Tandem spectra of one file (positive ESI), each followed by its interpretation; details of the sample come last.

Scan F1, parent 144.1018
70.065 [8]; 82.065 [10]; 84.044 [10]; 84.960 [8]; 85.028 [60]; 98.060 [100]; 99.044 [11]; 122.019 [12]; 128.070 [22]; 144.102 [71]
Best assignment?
The ion is C7H14NO2+. (p = 0.98). tR 0.4 min.

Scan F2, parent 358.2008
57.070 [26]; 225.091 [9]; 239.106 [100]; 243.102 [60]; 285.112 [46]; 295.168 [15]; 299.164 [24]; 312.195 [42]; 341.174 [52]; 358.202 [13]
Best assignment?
The ion is C21H28NO4+. Class: Carboxylic acids and derivatives. (p = 1.00). tR 5.0 min.

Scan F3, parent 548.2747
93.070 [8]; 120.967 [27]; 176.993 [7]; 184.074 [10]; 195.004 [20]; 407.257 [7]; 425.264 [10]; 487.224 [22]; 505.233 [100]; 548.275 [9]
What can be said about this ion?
The ion is C27H44NNaO7P+. (p = 0.96). tR 6.0 min.

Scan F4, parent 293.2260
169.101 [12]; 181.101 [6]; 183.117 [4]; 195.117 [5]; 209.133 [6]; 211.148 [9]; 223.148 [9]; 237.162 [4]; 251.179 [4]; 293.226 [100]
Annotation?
Best ion formula, uncertain: C22H29+. (p = 0.54). tR 7.7 min.

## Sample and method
Organism: Mus musculus
MS platform: Q Exactive
Extract: methanol-water (1:1)
Method: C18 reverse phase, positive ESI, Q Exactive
Sex: female
Material: kidney
Project: ABX 3D Mouse Plates 17-21
Tags: Antibiotics, mouse models
Accession: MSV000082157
